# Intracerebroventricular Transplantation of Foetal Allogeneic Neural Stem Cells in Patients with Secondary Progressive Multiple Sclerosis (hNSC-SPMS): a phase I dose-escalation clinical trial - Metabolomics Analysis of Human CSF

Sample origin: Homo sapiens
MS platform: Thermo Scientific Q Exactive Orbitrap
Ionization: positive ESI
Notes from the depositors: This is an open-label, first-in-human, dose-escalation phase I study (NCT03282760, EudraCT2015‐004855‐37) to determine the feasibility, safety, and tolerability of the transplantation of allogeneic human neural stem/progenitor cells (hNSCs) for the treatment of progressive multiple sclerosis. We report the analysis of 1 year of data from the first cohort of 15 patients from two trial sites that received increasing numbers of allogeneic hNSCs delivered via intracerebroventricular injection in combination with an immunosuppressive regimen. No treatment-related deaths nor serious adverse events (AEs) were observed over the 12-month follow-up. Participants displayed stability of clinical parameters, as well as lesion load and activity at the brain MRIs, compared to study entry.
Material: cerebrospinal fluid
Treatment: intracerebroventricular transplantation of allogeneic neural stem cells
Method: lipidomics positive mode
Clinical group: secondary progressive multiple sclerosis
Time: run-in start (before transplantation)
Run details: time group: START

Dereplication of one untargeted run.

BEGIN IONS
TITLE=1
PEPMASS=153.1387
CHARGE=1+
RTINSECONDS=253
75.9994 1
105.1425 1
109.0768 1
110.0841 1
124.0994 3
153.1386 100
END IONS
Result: Composition C9H17N2+; not identified further.
Fragment ions: 153.1386 C9H17N2+ precursor; 109.0768 C6H9N2+ (C3H8 lost)

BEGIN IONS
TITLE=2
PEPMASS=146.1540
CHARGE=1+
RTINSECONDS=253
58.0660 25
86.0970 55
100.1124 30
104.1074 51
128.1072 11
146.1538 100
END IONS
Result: C8H20NO+; most likely C8H19NO as [M+H]+. No structure assigned. Class: Organonitrogen compounds.
Candidates for C8H19NO [M+H]+, with the chance of each: N-ethyl-N-propylpropan-1-amine oxide, CCC[N+]([O-])(CC)CCC (0.31); CCCC[N+](C)([O-])CCC (in silico) (0.06); something else (0.63)
Fragment ions: 146.1538 C8H20NO+ precursor; 104.1074 C5H14NO+ (C3H6 lost); 100.1124 C6H14N+ (C2H6O lost); 86.0970 C5H12N+ (C3H8O lost); 58.0660 C3H8N+ (C5H12O lost)

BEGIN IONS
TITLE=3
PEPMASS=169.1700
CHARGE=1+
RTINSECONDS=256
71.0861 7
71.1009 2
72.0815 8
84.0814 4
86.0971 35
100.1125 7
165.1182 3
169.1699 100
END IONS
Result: Composition C10H21N2+; not identified further.
Fragment ions: 169.1699 C10H21N2+ precursor; 100.1125 C6H14N+ (C4H7N lost); 86.0971 C5H12N+ (C5H9N lost); 84.0814 C5H10N+ (C5H11N lost); 72.0815 C4H10N+ (C6H11N lost); 71.0861 C5H11+ (C5H10N2 lost)

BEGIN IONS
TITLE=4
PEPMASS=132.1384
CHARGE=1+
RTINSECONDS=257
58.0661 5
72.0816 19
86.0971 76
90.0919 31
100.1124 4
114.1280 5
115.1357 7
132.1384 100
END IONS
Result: Composition C7H18NO+; not identified further. Class: Organonitrogen compounds.
Fragment ions: 132.1384 C7H18NO+ precursor; 114.1280 C7H16N+ (H2O lost); 100.1124 C6H14N+ (CH4O lost); 90.0919 C4H12NO+ (C3H6 lost); 86.0971 C5H12N+ (C2H6O lost); 72.0816 C4H10N+ (C3H8O lost); 58.0661 C3H8N+ (C4H10O lost)

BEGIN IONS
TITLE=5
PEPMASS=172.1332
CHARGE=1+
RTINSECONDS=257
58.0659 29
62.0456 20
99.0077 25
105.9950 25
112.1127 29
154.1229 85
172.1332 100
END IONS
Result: Composition C9H18NO2+; not identified further.
Candidates for C9H17NO2 [M+H]+, with the chance of each: 3-hydroxy-1,5-dimethyl-3-propan-2-ylpyrrolidin-2-one, CC1CC(O)(C(C)C)C(=O)N1C (0.12); 1-(4-hydroxy-1,4-dimethylpiperidin-3-yl)ethanone, CC(=O)C1CN(C)CCC1(C)O (0.06); something else (0.82)
Fragment ions: 172.1332 C9H18NO2+ precursor; 154.1229 C9H16NO+ (H2O lost); 112.1127 C7H14N+ (C2H4O2 lost); 58.0659 C3H8N+

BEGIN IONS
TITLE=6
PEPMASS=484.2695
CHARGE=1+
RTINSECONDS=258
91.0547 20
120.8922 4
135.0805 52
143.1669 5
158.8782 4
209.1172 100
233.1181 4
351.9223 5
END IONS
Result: C28H38NO6+; most likely C28H34O6 as [M+NH4]+. No structure assigned. Class: Benzene and substituted derivatives.
Candidates for C28H34O6 [M+NH4]+, with the chance of each: CC(C)(c1ccc(OCC(O)CO)cc1)c1ccc(OCC(O)COCc2ccccc2)cc1 (in silico) (0.22); something else (0.78)
Fragment ions: 233.1181 C14H17O3+; 209.1172 C12H17O3+; 135.0805 C9H11O+; 91.0547 C7H7+

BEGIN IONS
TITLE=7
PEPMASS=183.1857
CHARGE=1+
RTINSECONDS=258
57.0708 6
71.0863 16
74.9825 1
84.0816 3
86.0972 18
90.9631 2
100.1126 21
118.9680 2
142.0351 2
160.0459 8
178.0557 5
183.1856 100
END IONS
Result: Composition C11H23N2+; not identified further.
Fragment ions: 183.1856 C11H23N2+ precursor; 100.1126 C6H14N+ (C5H9N lost); 86.0972 C5H12N+ (C6H11N lost); 84.0816 C5H10N+ (C6H13N lost); 71.0863 C5H11+; 57.0708 C4H9+

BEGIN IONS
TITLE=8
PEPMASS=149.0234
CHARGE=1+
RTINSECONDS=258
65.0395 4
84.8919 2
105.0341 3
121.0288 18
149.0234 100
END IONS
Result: Composition C8H5O3+; not identified further.
Fragment ions: 149.0234 C8H5O3+ precursor; 121.0288 C7H5O2+ (CO lost); 105.0341 C7H5O+ (CO2 lost); 65.0395 C5H5+ (C3O3 lost)

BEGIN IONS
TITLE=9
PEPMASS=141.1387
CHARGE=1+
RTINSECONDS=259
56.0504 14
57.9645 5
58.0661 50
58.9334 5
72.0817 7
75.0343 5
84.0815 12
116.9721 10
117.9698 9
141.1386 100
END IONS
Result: Composition C8H17N2+; not identified further.
Fragment ions: 141.1386 C8H17N2+ precursor; 84.0815 C5H10N+ (C3H7N lost); 72.0817 C4H10N+ (C4H7N lost); 58.0661 C3H8N+ (C5H9N lost); 56.0504 C3H6N+ (C5H11N lost)

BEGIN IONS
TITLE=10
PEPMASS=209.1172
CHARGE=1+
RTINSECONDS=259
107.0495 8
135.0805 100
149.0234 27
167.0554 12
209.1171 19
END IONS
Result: Composition C12H17O3+; not identified further. May be an in-source fragment.
Fragment ions: 209.1171 C12H17O3+ precursor; 135.0805 C9H11O+ (C3H6O2 lost); 107.0495 C7H7O+

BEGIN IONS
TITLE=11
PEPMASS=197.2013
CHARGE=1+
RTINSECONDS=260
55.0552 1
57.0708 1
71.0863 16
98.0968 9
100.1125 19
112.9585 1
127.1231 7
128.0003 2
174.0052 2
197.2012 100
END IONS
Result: Composition C12H25N2+; not identified further.
Fragment ions: 197.2012 C12H25N2+ precursor; 127.1231 C7H15N2+ (C5H10 lost); 100.1125 C6H14N+ (C6H11N lost); 98.0968 C6H12N+ (C6H13N lost); 71.0863 C5H11+; 57.0708 C4H9+; 55.0552 C4H7+

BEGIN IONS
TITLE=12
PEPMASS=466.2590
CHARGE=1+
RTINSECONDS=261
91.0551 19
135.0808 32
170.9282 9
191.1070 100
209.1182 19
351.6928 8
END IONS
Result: C28H36NO5+; most likely C28H32O5 as [M+NH4]+. No structure assigned. Class: Benzene and substituted derivatives.
Candidates for C28H32O5 [M+NH4]+, with the chance of each: CC(C)(c1ccc(OCC(O)COCc2ccccc2)cc1)c1ccc(OCC2CO2)cc1 (in silico) (0.19); something else (0.81)
Fragment ions: 209.1182 C12H17O3+; 191.1070 C12H15O2+; 135.0808 C9H11O+; 91.0551 C7H7+

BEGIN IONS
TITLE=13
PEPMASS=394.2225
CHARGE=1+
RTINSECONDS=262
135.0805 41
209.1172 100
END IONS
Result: Bisphenol A bis(2,3-dihydroxypropyl) ether, CC(C)(c1ccc(OCC(O)CO)cc1)c1ccc(OCC(O)CO)cc1; C21H28O6, [M+NH4]+. No standard was run.
Candidates for C21H28O6 [M+NH4]+, with the chance of each: Bisphenol A bis(2,3-dihydroxypropyl) ether, CC(C)(c1ccc(OCC(O)CO)cc1)c1ccc(OCC(O)CO)cc1 (0.93); something else (0.07)
Fragment ions: 209.1172 C12H17O3+ (*C(C)(C)c1ccc(OCC(O)CO)cc1); 135.0805 C9H11O+

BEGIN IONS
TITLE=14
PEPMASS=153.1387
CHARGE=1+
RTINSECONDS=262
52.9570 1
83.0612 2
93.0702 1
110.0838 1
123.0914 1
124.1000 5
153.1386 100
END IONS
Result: Composition C9H17N2+; not identified further. Class: Azoles.
Fragment ions: 153.1386 C9H17N2+ precursor; 123.0914 C7H11N2+ (C2H6 lost); 93.0702 C7H9+ (C2H8N2 lost); 83.0612 C4H7N2+ (C5H10 lost)

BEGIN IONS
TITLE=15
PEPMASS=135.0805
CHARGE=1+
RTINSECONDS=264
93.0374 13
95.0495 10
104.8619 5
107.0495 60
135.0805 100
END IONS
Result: Composition C9H11O+; not identified further. May be an in-source fragment.
Fragment ions: 135.0805 C9H11O+ precursor; 107.0495 C7H7O+ (C2H4 lost); 95.0495 C6H7O+ (C3H4 lost)

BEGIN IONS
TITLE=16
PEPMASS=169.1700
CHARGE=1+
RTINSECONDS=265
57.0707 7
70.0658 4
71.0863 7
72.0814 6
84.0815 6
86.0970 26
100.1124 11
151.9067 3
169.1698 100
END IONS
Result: Composition C10H21N2+; not identified further.
Fragment ions: 169.1698 C10H21N2+ precursor; 100.1124 C6H14N+ (C4H7N lost); 86.0970 C5H12N+ (C5H9N lost); 84.0815 C5H10N+ (C5H11N lost); 72.0814 C4H10N+ (C6H11N lost); 71.0863 C5H11+ (C5H10N2 lost); 70.0658 C4H8N+ (C6H13N lost); 57.0707 C4H9+

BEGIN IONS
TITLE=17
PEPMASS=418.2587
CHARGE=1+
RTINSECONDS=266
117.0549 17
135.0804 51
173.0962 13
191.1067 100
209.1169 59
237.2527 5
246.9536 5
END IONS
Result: Composition C24H36NO5+; not identified further. Class: Benzene and substituted derivatives.
Fragment ions: 209.1169 C12H17O3+; 191.1067 C12H15O2+; 173.0962 C12H13O+; 135.0804 C9H11O+; 117.0549 C5H9O3+

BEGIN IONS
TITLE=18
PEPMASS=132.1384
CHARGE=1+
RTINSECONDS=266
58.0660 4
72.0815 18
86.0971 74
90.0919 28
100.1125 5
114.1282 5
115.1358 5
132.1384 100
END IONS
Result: Composition C7H18NO+; not identified further. Class: Organonitrogen compounds.
Fragment ions: 132.1384 C7H18NO+ precursor; 114.1282 C7H16N+ (H2O lost); 100.1125 C6H14N+ (CH4O lost); 90.0919 C4H12NO+ (C3H6 lost); 86.0971 C5H12N+ (C2H6O lost); 72.0815 C4H10N+ (C3H8O lost); 58.0660 C3H8N+ (C4H10O lost)

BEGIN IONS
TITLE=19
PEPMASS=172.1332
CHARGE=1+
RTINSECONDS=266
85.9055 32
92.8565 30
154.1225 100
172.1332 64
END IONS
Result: Composition C9H18NO2+; not identified further.
Fragment ions: 172.1332 C9H18NO2+ precursor; 154.1225 C9H16NO+ (H2O lost)

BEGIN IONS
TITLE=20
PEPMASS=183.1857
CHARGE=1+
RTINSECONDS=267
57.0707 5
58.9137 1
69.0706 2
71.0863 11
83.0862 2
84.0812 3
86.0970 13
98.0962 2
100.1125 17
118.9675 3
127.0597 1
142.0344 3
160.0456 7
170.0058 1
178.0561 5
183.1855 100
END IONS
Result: Composition C11H23N2+; not identified further.
Fragment ions: 183.1855 C11H23N2+ precursor; 100.1125 C6H14N+ (C5H9N lost); 98.0962 C6H12N+ (C5H11N lost); 86.0970 C5H12N+ (C6H11N lost); 84.0812 C5H10N+ (C6H13N lost); 83.0862 C6H11+; 71.0863 C5H11+; 69.0706 C5H9+; 57.0707 C4H9+

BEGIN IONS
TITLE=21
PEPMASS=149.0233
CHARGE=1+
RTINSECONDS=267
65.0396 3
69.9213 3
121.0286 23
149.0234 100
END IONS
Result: Composition C8H5O3+; not identified further.
Fragment ions: 149.0234 C8H5O3+ precursor; 121.0286 C7H5O2+ (CO lost); 65.0396 C5H5+ (C3O3 lost)

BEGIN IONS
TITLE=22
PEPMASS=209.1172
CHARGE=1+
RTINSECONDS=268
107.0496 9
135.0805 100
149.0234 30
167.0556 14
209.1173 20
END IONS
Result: Composition C12H17O3+; not identified further. May be an in-source fragment.
Fragment ions: 209.1173 C12H17O3+ precursor; 135.0805 C9H11O+ (C3H6O2 lost); 107.0496 C7H7O+

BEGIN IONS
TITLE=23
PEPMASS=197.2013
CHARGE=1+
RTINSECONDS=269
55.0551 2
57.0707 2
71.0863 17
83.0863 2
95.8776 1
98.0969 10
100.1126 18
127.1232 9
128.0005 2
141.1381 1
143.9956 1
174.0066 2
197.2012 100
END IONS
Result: Composition C12H25N2+; not identified further.
Fragment ions: 197.2012 C12H25N2+ precursor; 141.1381 C8H17N2+ (C4H8 lost); 127.1232 C7H15N2+ (C5H10 lost); 100.1126 C6H14N+ (C6H11N lost); 98.0969 C6H12N+ (C6H13N lost); 83.0863 C6H11+; 71.0863 C5H11+; 57.0707 C4H9+; 55.0551 C4H7+

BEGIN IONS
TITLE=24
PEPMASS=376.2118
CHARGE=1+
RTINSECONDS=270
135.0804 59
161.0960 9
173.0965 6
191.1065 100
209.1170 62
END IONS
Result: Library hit: Bisphenol A (2,3-dihydroxypropyl) glycidyl ether; C21H26O5; [M+NH4]+; CC(C)(c1ccc(OCC(O)CO)cc1)c1ccc(OCC2CO2)cc1.
Fragment ions: 209.1170 C12H17O3+ (*C(C)(C)c1ccc(OCC(O)CO)cc1); 191.1065 C12H15O2+ (*C(C)(C)c1ccc(OCC2CO2)cc1); 173.0965 C12H13O+; 161.0960 C11H13O+; 135.0804 C9H11O+

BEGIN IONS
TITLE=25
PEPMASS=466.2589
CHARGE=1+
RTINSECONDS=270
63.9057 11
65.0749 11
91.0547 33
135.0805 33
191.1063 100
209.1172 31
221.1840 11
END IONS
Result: C28H36NO5+; most likely C28H32O5 as [M+NH4]+. No structure assigned.
Candidates for C28H32O5 [M+NH4]+, with the chance of each: CC(C)(c1ccc(OCC(O)COCc2ccccc2)cc1)c1ccc(OCC2CO2)cc1 (in silico) (0.19); something else (0.81)
Fragment ions: 209.1172 C12H17O3+; 191.1063 C12H15O2+; 135.0805 C9H11O+; 91.0547 C7H7+

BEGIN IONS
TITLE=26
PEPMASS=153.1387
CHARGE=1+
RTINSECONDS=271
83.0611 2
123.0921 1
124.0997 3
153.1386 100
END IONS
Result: Composition C9H17N2+; not identified further.
Fragment ions: 153.1386 C9H17N2+ precursor; 123.0921 C7H11N2+ (C2H6 lost); 83.0611 C4H7N2+ (C5H10 lost)

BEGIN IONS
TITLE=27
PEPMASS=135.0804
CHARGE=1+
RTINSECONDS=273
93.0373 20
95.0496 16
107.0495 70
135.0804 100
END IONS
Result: Composition C9H11O+; not identified further. May be an in-source fragment.
Fragment ions: 135.0804 C9H11O+ precursor; 107.0495 C7H7O+ (C2H4 lost); 95.0496 C6H7O+ (C3H4 lost)

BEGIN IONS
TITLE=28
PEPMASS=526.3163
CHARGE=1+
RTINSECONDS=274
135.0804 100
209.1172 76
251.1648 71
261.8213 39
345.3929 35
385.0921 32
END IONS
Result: C31H44NO6+; most likely C31H40O6 as [M+NH4]+. No structure assigned. Class: Benzene and substituted derivatives.
Fragment ions: 251.1648 C15H23O3+; 209.1172 C12H17O3+; 135.0804 C9H11O+

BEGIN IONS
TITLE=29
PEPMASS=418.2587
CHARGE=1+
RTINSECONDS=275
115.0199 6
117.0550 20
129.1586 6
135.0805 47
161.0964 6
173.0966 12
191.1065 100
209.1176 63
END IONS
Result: Composition C24H36NO5+; not identified further. Class: Benzene and substituted derivatives.
Fragment ions: 209.1176 C12H17O3+; 191.1065 C12H15O2+; 173.0966 C12H13O+; 161.0964 C11H13O+; 135.0805 C9H11O+; 117.0550 C5H9O3+
